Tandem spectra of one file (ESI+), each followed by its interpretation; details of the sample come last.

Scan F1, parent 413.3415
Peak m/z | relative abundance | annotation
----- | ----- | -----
69.0701 | 14 | C5H9+
81.0699 | 12 | C6H9+
83.0856 | 13 | C6H11+
95.0855 | 31 | C7H11+
109.1012 | 24 | C8H13+
121.1010 | 13 | 
133.1011 | 23 | 
159.1170 | 12 | C12H15+
395.3302 | 100 | C28H43O+ (loss of H2O)
413.3404 | 26 | C28H45O2+ (precursor)
Ion formula C28H45O2+; adduct and structure open. tR 8.2 min.
Ranked candidates for C28H44O2 [M+H]+: 1alpha-hydroxyvitamin D2, C=C1C(=CC=C2CCCC3(C)C2CCC3C(C)C=CC(C)C(C)C)CC(O)CC1O 0.06; 3beta-hydroxyergosta-8,24(28)-dien-7-one, C=C(CCC(C)C1CCC2C3=C(CCC21C)C1(C)CCC(O)CC1CC3=O)C(C)C 0.05; none of these 0.89

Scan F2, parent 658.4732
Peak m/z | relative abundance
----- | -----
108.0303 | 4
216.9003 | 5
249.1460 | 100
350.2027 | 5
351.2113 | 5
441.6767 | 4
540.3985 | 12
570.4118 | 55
Not annotated. tR 8.2 min.

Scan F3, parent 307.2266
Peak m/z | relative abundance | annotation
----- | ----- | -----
67.0546 | 63 | C5H7+
81.0700 | 100 | C6H9+
93.0699 | 34 | C7H9+
95.0491 | 46 | C6H7O+
95.0855 | 93 | C7H11+
109.1011 | 47 | C8H13+ (loss of C11H18O3)
151.1116 | 89 | C10H15O+ (loss of C9H16O2)
163.1116 | 41 | C11H15O+ (loss of C8H16O2)
275.2005 | 56 | 
307.2283 | 78 | C19H31O3+ (precursor)
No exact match. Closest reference: FA 18:3;O ([M+H]+ 295.2268), shifted by +12.0000 (+C). Ion C19H31O3+, neutral C19H30O3. The link is tentative. tR 8.2 min.

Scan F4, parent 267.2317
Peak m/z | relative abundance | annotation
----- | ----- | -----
67.0545 | 30 | C5H7+
81.0700 | 38 | C6H9+ (loss of C11H22O2)
95.0855 | 44 | C7H11+ (loss of C10H20O2)
109.1011 | 30 | C8H13+ (loss of C9H18O2)
121.1010 | 48 | 
135.1167 | 100 | 
149.1324 | 50 | C11H17+ (loss of C6H14O2)
231.2106 | 36 | C17H27+ (loss of 2 H2O)
249.2212 | 62 | C17H29O+ (loss of H2O)
267.2318 | 51 | C17H31O2+ (precursor)
Ion formula C17H31O2+; adduct and structure open. tR 8.3 min.

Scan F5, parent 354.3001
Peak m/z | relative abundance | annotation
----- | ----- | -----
60.0448 | 29 | C2H6NO+
69.0702 | 9 | C5H9+
81.0700 | 9 | C6H9+
83.0856 | 10 | C6H11+
95.0855 | 10 | C7H11+
142.1590 | 9 | C9H20N+
263.2367 | 9 | C18H31O+ (loss of C3H9NO2)
280.2637 | 9 | C18H34NO+ (loss of C3H6O2)
312.2895 | 29 | C19H38NO2+ (loss of C2H2O)
354.3001 | 100 | C21H40NO3+ (precursor)
Ion formula C21H40NO3+; adduct and structure open. Class: Fatty Acyls. tR 8.3 min.

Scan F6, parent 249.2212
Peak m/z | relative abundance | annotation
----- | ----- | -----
67.0546 | 55 | C5H7+ (loss of C12H22O)
81.0700 | 78 | C6H9+ (loss of C11H20O)
95.0854 | 84 | C7H11+ (loss of C10H18O)
107.0854 | 32 | C8H11+ (loss of C9H18O)
109.1012 | 60 | C8H13+ (loss of C9H16O)
121.1012 | 42 | 
135.1167 | 54 | 
149.1325 | 40 | C11H17+ (loss of C6H12O)
231.2108 | 34 | C17H27+ (loss of H2O)
249.2211 | 100 | C17H29O+ (precursor)
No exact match. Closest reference: FA 16:1 ([M+H-H2O]+ 237.2213), shifted by +12.0000 (+C). Ion formula C17H29O+. The formula is firmer than the structure. tR 8.3 min.

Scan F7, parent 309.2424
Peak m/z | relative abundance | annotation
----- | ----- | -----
67.0545 | 32 | C5H7+
71.0858 | 36 | C5H11+
81.0700 | 41 | C6H9+
93.0699 | 35 | C7H9+
95.0855 | 30 | C7H11+
99.0804 | 33 | C6H11O+
107.0855 | 29 | C8H11+
121.1011 | 23 | 
151.1116 | 27 | C10H15O+ (loss of C9H18O2)
277.2160 | 100 | C18H29O2+ (loss of CH4O)
Level 3: related to FA 18:3;O, with +CH2 (+14.0157 Da). Formula C19H32O3, [M+H]+. Suggests one more CH2 (methylated form or homolog). The link is tentative. tR 8.4 min.

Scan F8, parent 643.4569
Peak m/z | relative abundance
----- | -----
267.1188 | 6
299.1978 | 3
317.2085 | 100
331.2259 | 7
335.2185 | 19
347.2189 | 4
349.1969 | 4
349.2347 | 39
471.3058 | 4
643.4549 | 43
Not annotated. tR 8.4 min.

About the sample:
Source given for the study: environmental samples
Acquired on: Q Exactive
Preparation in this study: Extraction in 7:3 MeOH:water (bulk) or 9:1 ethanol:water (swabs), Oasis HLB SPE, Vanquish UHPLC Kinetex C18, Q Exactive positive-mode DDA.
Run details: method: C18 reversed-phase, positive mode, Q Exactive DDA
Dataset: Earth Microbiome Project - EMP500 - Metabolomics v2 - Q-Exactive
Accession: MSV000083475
